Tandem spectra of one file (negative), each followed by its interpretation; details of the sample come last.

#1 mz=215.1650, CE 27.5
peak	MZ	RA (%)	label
1	169.160	5	C11H21O- (loss of CH2O2)
2	197.154	2	C12H21O2- (loss of H2O)
3	213.149	1
4	215.165	100	C12H23O3- (precursor)
Best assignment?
Ion formula C12H23O3-; adduct and structure open.

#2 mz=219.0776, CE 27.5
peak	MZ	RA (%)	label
1	59.014	3
2	72.009	9	C2H2NO2-
3	74.025	43	C2H4NO2-
4	131.038	4
5	132.046	69	C8H6NO- (loss of C3H5NO2)
6	144.046	100	C9H6NO- (loss of C2H5NO2)
7	157.053	2
8	157.077	4
9	158.061	15	C10H8NO- (loss of CH3NO2)
10	175.088	10	C10H11N2O- (loss of CO2)
11	202.051	3
12	219.077	75	C11H11N2O3- (precursor)
Annotation?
Ion formula C11H11N2O3-; adduct and structure open. Class: Indoles and derivatives.

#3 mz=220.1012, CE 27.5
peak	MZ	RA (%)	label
1	59.014	21	C2H3O2-
2	61.988	8
3	92.051	8	C6H6N-
4	103.920	2
5	133.069	100	C6H13OS- (loss of C3H5NO2)
6	136.041	5
7	161.003	2
8	220.101	7	C9H18NO3S- (precursor)
Identity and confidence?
Likely formula C9H19NO3S ([M-H]-, ion C9H18NO3S-). Class: Carboxylic acids and derivatives.

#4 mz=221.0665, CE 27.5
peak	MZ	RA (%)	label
1	59.014	100	C2H3O2-
2	71.014	23	C3H3O2-
3	72.993	2
4	73.029	49	C3H5O2-
5	75.009	2
6	83.014	9	C4H3O2-
7	85.029	7	C4H5O2-
8	89.024	7	C3H5O3-
9	96.960	3
10	101.024	20	C4H5O3-
11	113.024	17	C5H5O3-
12	131.035	6	C5H7O4- (loss of C3H6O3)
13	161.004	3
14	161.045	3
Which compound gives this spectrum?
Likely formula C8H14O7 ([M-H]-, ion C8H13O7-).
Possible structures for C8H14O7 [M-H]- (probability): CC(=O)OC(C(=O)CO)C(O)C(O)CO (in silico) 0.11; [(3S,4R,5R)-3,4,5,6-tetrahydroxy-2-oxohexyl] acetate, CC(=O)OCC(=O)C(O)C(O)C(O)CO 0.03; not listed 0.86

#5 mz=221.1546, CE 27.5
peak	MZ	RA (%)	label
1	59.014	1	C2H3O2-
2	149.061	1	C9H9O2- (loss of C5H12)
3	164.084	2	C10H12O2-•
4	205.123	1	C13H17O2- (loss of CH4)
5	206.126	1
6	221.154	100	C14H21O2- (precursor)
Which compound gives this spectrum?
Ion formula C14H21O2-; adduct and structure open.

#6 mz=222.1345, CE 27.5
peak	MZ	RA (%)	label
1	59.014	100	C2H3O2-
2	71.014	4	C3H3O2-
3	85.030	2
4	89.024	4
5	101.025	2
6	151.028	2
Which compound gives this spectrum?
Ion formula C9H20NO5-; adduct and structure open.

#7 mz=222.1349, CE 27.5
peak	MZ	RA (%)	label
1	59.014	100	C2H3O2-
2	60.017	3
3	71.014	8	C3H3O2-
4	73.030	3
5	85.030	7	C4H5O2-
6	87.009	2
7	89.024	4
8	101.025	4	C4H5O3-
9	135.049	2
Identity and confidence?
Ion formula C9H20NO5-; adduct and structure open.

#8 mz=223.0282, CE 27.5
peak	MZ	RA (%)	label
1	59.014	1	C2H3O2-
2	59.967	1
3	74.991	17	C2H3OS-
4	93.001	5	C2H5O2S-
5	149.010	10	C4H5O6- (loss of C3H6S)
6	150.989	1
7	167.107	1
8	195.138	1
9	205.124	1
10	206.997	4	C6H7O6S- (loss of CH4)
11	223.028	100	C7H11O6S- (precursor)
Best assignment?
Formula only (level 4): C7H12O6S, [M-H]-.

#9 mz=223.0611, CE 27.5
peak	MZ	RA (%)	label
1	59.014	8
2	93.035	13	C6H5O-
3	121.030	26	C7H5O2-
4	135.045	22	C8H7O2- (loss of C3H4O3)
5	149.024	52	C8H5O3- (loss of C3H6O2)
6	152.012	12	C7H4O4-•
7	163.040	18	C9H7O3- coumarate
8	164.048	38	C9H8O3-•
9	165.019	12	C8H5O4- (loss of C3H6O)
10	169.051	5	C8H9O4- (loss of C3H2O)
11	179.070	15
12	193.014	67	C9H5O5- (loss of C2H6)
13	208.038	100	C10H8O5-•
14	223.061	66	C11H11O5- (precursor)
Identity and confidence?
Sinapic acid, C11H12O5, [M-H]-, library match (level 2). SMILES c1(OC)cc(C=CC(=O)O)cc(OC)c1O. Compound class: Phenylpropanoids and polyketides > Cinnamic acids and derivatives. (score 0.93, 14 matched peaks).

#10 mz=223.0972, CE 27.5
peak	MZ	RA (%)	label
1	59.014	4	C2H3O2-
2	96.960	6
3	124.017	14	C6H4O3-•
4	125.061	7	C7H9O2- (loss of C5H6O2)
5	139.040	3	C7H7O3- (loss of C5H8O)
6	152.012	45	C7H4O4-•
7	165.019	4	C8H5O4- (loss of C4H10)
8	179.108	1
9	190.064	2
10	193.050	1
11	205.087	5	C12H13O3- (loss of H2O)
12	208.037	1
13	208.074	19	C11H12O4-•
14	223.097	100	C12H15O4- (precursor)
Which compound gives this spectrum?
Likely formula C12H16O4 ([M-H]-, ion C12H15O4-). Class: Organooxygen compounds.
Possible structures for C12H16O4 [M-H]- (probability): 1-(2,6-dihydroxy-4-methoxyphenyl)-3-methyl-1-butanone, COc1cc(O)c(C(=O)CC(C)C)c(O)c1 0.21; 7-methoxy-2,2-dimethyl-3,4-dihydro-2H-1-benzopyran-4,5-diol, COc1cc(O)c2c(c1)OC(C)(C)CC2O 0.13; 1-(2,6-dihydroxy-4-methoxyphenyl)-2-methylbutan-1-one, CCC(C)C(=O)c1c(O)cc(OC)cc1O 0.13; 1-(2,6-dihydroxy-4-methoxyphenyl)pentan-1-one, CCCCC(=O)c1c(O)cc(OC)cc1O 0.12; not listed 0.41

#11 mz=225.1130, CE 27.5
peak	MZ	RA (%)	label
1	59.014	5	C2H3O2-
2	93.034	3	C6H5O-
3	97.029	8	C5H5O2-
4	101.024	2
5	109.066	19	C7H9O-
6	110.037	7
7	135.082	3	C9H11O- (loss of C3H6O3)
8	136.054	2
9	161.097	2	C11H13O- (loss of CH2O2 + H2O)
10	163.113	15	C11H15O- (loss of CH2O3)
11	181.123	13	C11H17O2- (loss of CO2)
12	207.103	72	C12H15O3- (loss of H2O)
13	208.106	2
14	225.113	100	C12H17O4- (precursor)
Identity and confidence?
Level 3: related to the [M-H]- ion of 4-Oxododecanedioic acid, O=C(O)CCCCCCCC(=O)CCC(=O)O, with -H2O (-18.0106 Da). Ion formula C12H17O4-. Treat the relationship as a lead only. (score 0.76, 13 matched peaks).

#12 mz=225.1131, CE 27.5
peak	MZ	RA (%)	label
1	59.014	6	C2H3O2-
2	93.034	4
3	97.030	2
4	101.024	2
5	163.113	6	C11H15O- (loss of CH2O3)
6	181.123	100	C11H17O2- (loss of CO2)
7	182.127	3
8	207.103	11	C12H15O3- (loss of H2O)
9	225.113	20	C12H17O4- (precursor)
Identity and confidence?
Likely formula C12H18O4 ([M-H]-, ion C12H17O4-).

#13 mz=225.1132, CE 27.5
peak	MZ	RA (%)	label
1	59.014	100	C2H3O2-
2	97.066	5	C6H9O-
3	135.082	2
4	147.082	3
5	225.113	30	C12H17O4- (precursor)
What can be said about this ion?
Likely formula C12H18O4 ([M-H]-, ion C12H17O4-).
Possible structures for C12H18O4 [M-H]- (probability): 12-hydroxyjasmonic acid, O=C(O)CC1CCC(=O)C1CC=CCCO 0.42; 4'-hydroxyjasmonic acid, CC(O)C=CCC1C(=O)CCC1CC(=O)O 0.06; not listed 0.52

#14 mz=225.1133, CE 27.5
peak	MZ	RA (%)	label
1	59.014	2	C2H3O2-
2	97.030	10	C5H5O2-
3	99.009	3
4	109.066	3	C7H9O-
5	110.037	6
6	135.082	2	C9H11O- (loss of C3H6O3)
7	136.053	2
8	163.113	12	C11H15O- (loss of CH2O3)
9	181.124	28	C11H17O2- (loss of CO2)
10	197.118	1
11	207.103	68	C12H15O3- (loss of H2O)
12	208.106	2
13	225.113	100	C12H17O4- (precursor)
Best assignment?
Level 3: related to the [M-H]- ion of 5-(4-methyl-5-oxo-2H-furan-3-yl)pentanoic acid, CC1=C(CCCCC(=O)O)COC1=O, with +C2H4 (+28.0313 Da). Likely C12H18O4, observed as [M-H]-. The formula is firmer than the structure. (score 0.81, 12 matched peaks).

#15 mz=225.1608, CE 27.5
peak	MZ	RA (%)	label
1	59.014	2
2	81.035	12	C5H5O-
3	83.050	75	C5H7O-
4	93.034	1
5	96.960	1
6	101.024	2
7	125.072	3
8	143.083	2
9	207.150	10	C12H19N2O- (loss of H2O)
10	225.161	100	C12H21N2O2- (precursor)
Identity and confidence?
Likely formula C12H22N2O2 ([M-H]-, ion C12H21N2O2-).

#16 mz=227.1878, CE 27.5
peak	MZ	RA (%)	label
1	58.041	9
2	59.014	2
3	83.050	3
4	112.088	7	C5H10N3-
5	114.092	39	C6H12NO-
6	165.129	2
7	168.140	4
8	185.166	100	C10H21N2O- (loss of CH2N2)
9	186.170	3
10	209.118	41
11	210.161	9	C11H20N3O- (loss of NH3)
12	227.187	21	C11H23N4O- (precursor)
What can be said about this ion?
Likely formula C11H24N4O ([M-H]-, ion C11H23N4O-).

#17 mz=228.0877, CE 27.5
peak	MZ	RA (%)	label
1	59.014	2
2	71.014	7	C3H3O2-
3	88.040	100	C3H6NO2-
4	112.077	2
5	113.061	7	C6H9O2-
6	114.020	7	C4H4NO3-
7	115.004	14	C4H3O4-
8	132.030	91	C4H6NO4- (loss of C6H8O)
9	184.098	2
10	210.122	10
11	228.088	21	C10H14NO5- (precursor)
Which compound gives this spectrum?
Likely formula C10H15NO5 ([M-H]-, ion C10H14NO5-). Class: Carboxylic acids and derivatives.
Possible structures for C10H15NO5 [M-H]- (probability): CCC=CCC(=O)NC(CC(=O)O)C(=O)O (in silico) 0.16; CC(C)=CCC(=O)NC(CC(=O)O)C(=O)O (in silico) 0.04; not listed 0.80

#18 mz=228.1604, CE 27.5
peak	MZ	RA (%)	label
1	125.097	1	C8H13O-
2	127.113	3	C8H15O-
3	171.103	3	C9H15O3- (loss of C3H7N)
4	183.138	1	C11H19O2- (loss of CH3NO)
5	209.118	1
6	210.122	3
7	210.150	12	C12H20NO2- (loss of H2O)
8	211.154	1
9	226.144	1
10	228.160	100	C12H22NO3- (precursor)
What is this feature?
Likely formula C12H23NO3 ([M-H]-, ion C12H22NO3-).

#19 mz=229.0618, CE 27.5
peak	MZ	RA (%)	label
1	159.056	12	C9H7N2O- (loss of C3H2O2)
2	183.056	31	C11H7N2O- (loss of CH2O2)
3	185.072	100	C11H9N2O- (loss of CO2)
4	186.076	2
5	199.052	3
6	229.061	4	C12H9N2O3- (precursor)
Identity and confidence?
Ion formula C12H9N2O3-; adduct and structure open.

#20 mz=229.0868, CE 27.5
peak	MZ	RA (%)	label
1	79.055	4	C6H7-
2	81.035	2	C5H5O-
3	105.035	5	C7H5O-
4	122.037	3
5	123.045	55	C7H7O2-
6	147.045	5	C9H7O2- (loss of C5H6O)
7	185.097	1
8	187.076	6	C12H11O2- (loss of C2H2O)
9	229.087	100	C14H13O3- (precursor)
Best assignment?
Likely formula C14H14O3 ([M-H]-, ion C14H13O3-).
Possible structures for C14H14O3 [M-H]- (probability): Dihydroresveratrol, Oc1ccc(CCc2cc(O)cc(O)c2)cc1 0.22; 2-(3-hydroxy-5-methylphenoxy)-4-methylphenol, Cc1cc(O)cc(Oc2cc(C)ccc2O)c1 0.05; 3-(5-hydroxy-2-methylphenoxy)-4-methylphenol, Cc1ccc(O)cc1Oc1cc(O)ccc1C 0.03; not listed 0.70

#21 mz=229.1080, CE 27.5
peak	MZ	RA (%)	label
1	57.034	4
2	125.097	4
3	141.128	4	C9H17O- (loss of C2O4)
4	167.108	4	C10H15O2- (loss of CH2O3)
5	185.118	100	C10H17O3- (loss of CO2)
6	186.121	4
7	201.113	2
8	211.134	2
9	229.108	19	C11H17O5- (precursor)
Which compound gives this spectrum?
Likely formula C11H18O5 ([M-H]-, ion C11H17O5-).

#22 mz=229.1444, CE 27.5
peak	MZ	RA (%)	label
1	57.034	2	C3H5O-
2	59.014	2	C2H3O2-
3	71.050	1	C4H7O-
4	96.960	1
5	97.066	2	C6H9O-
6	125.061	2	C7H9O2-
7	125.097	5	C8H13O-
8	127.113	4	C8H15O-
9	155.143	1
10	183.138	3	C11H19O2- (loss of CH2O2)
11	185.118	11	C10H17O3- (loss of C2H4O)
12	209.118	2
13	211.134	31	C12H19O3- (loss of H2O)
14	229.144	100	C12H21O4- (precursor)
Annotation?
Ion formula C12H21O4-; adduct and structure open.

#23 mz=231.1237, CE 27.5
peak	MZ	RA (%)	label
1	59.014	31	C2H3O2-
2	96.960	8
3	151.113	4
4	169.123	27	C10H17O2- (loss of CH2O3)
5	171.103	100	C9H15O3- (loss of C2H4O2)
6	172.106	3
7	213.113	10	C11H17O4- (loss of H2O)
8	231.124	58	C11H19O5- (precursor)
What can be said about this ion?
Ion formula C11H19O5-; adduct and structure open. Class: Hydroxy acids and derivatives.

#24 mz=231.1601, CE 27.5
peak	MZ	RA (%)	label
1	57.034	1	C3H5O-
2	96.960	1
3	127.113	2	C8H15O-
4	155.144	1	C10H19O- (loss of C2H4O3)
5	171.103	4	C9H15O3- (loss of C3H8O)
6	183.139	1	C11H19O2- (loss of CH4O2)
7	195.140	1	C12H19O2- (loss of 2 H2O)
8	213.150	4	C12H21O3- (loss of H2O)
9	229.144	3
10	231.160	100	C12H23O4- (precursor)
Which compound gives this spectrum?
Likely formula C12H24O4 ([M-H]-, ion C12H23O4-).
Possible structures for C12H24O4 [M-H]- (probability): 9,10-dihydroxydodecanoic acid, CCC(O)C(O)CCCCCCCC(=O)O 0.22; O=C(O)CCCCCCCC(O)CCCO (in silico) 0.13; 9,11-dihydroxydodecanoic acid, CC(O)CC(O)CCCCCCCC(=O)O 0.08; not listed 0.57

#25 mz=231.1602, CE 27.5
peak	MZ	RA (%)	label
1	96.960	6
2	139.113	1	C9H15O- (loss of C3H8O3)
3	141.129	3	C9H17O- (loss of C3H6O3)
4	155.144	1	C10H19O- (loss of C2H4O3)
5	174.031	1
6	183.139	3	C11H19O2- (loss of CH4O2)
7	185.118	8	C10H17O3- (loss of C2H6O)
8	195.139	1	C12H19O2- (loss of 2 H2O)
9	197.060	1
10	199.134	1	C11H19O3- (loss of CH4O)
11	211.134	3
12	213.092	3
13	213.150	4	C12H21O3- (loss of H2O)
14	231.160	100	C12H23O4- (precursor)
Best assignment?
Likely formula C12H24O4 ([M-H]-, ion C12H23O4-).
Possible structures for C12H24O4 [M-H]- (probability): O=C(O)CCCCCCCCC(O)CCO (in silico) 0.12; 11,12-dihydroxydodecanoic acid, O=C(O)CCCCCCCCCC(O)CO 0.04; 10,11-dihydroxydodecanoic acid, CC(O)C(O)CCCCCCCCC(=O)O 0.04; not listed 0.80

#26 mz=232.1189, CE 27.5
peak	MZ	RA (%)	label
1	59.014	16	C2H3O2-
2	71.050	26	C4H7O-
3	73.029	3
4	99.045	8	C5H7O2-
5	116.072	3
6	146.082	100	C6H12NO3- (loss of C4H6O2)
7	191.119	10
What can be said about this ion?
Likely formula C10H19NO5 ([M-H]-, ion C10H18NO5-). Class: Carboxylic acids and derivatives.
Possible structures for C10H19NO5 [M-H]- (probability): Methyl pantothenate, COC(=O)CCNC(=O)C(O)C(C)(C)CO 0.45; CC(CNC(=O)C(O)C(C)(C)CO)C(=O)O 0.05; Hopantenic acid, CC(C)(CO)C(O)C(=O)NCCCC(=O)O 0.04; not listed 0.46

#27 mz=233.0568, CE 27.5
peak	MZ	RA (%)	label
1	59.014	40	C2H3O2-
2	72.009	4
3	144.046	2
4	146.025	4
5	147.033	100	C8H5NO2-•
6	159.032	7
7	160.040	16	C9H6NO2- (loss of C2H3NO2)
8	172.040	6	C10H6NO2- (loss of CH3NO2)
9	173.048	11	C10H7NO2-•
10	188.985	3
11	189.067	39	C10H9N2O2- (loss of CO2)
12	233.057	8	C11H9N2O4- (precursor)
What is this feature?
Likely formula C11H10N2O4 ([M-H]-, ion C11H9N2O4-).
Possible structures for C11H10N2O4 [M-H]- (probability): 2-amino-3-(6,7-dioxo-1H-indol-3-yl)propanoic acid, NC(Cc1c[nH]c2c1C=CC(=O)C2=O)C(=O)O 0.10; 2-amino-3-(6-hydroxy-2-oxoindol-3-yl)propanoic acid, NC(CC1=c2ccc(O)cc2=NC1=O)C(=O)O 0.07; not listed 0.83

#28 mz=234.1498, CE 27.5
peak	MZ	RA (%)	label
1	179.071	1
2	204.152	1
3	218.119	1	C13H16NO2- (loss of CH4)
4	219.126	1	C13H17NO2-•
5	234.150	100	C14H20NO2- (precursor)
What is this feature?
Likely formula C14H21NO2 ([M-H]-, ion C14H20NO2-). Class: Benzene and substituted derivatives.
Possible structures for C14H21NO2 [M-H]- (probability): 2,6-ditert-butyl-4-nitrosophenol, CC(C)(C)c1cc(N=O)cc(C(C)(C)C)c1O 0.48; 1,3-ditert-butyl-5-nitrobenzene, CC(C)(C)c1cc([N+](=O)[O-])cc(C(C)(C)C)c1 0.04; not listed 0.48

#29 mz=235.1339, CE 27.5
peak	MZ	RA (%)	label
1	59.014	100	C2H3O2-
2	163.113	30	C11H15O- (loss of C3H4O2)
3	191.144	15	C13H19O- (loss of CO2)
4	217.123	4
5	235.134	48	C14H19O3- (precursor)
Best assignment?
Likely formula C14H20O3 ([M-H]-, ion C14H19O3-).

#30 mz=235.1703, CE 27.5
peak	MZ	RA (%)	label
1	59.014	4	C2H3O2-
2	83.050	1	C5H7O-
3	163.149	1	C12H19- (loss of C3H4O2)
4	191.180	2	C14H23- (loss of CO2)
5	217.160	1	C15H21O- (loss of H2O)
6	233.155	1
7	235.170	100	C15H23O2- (precursor)
Best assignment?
Ion formula C15H23O2-; adduct and structure open. Class: Fatty Acyls.

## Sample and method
Source given for the study: Rostellularia procumbens
Instrument: Q Exactive
Dataset: Reference metabolome of Rostellularia procumbens, several tissues, redundant spectra removed
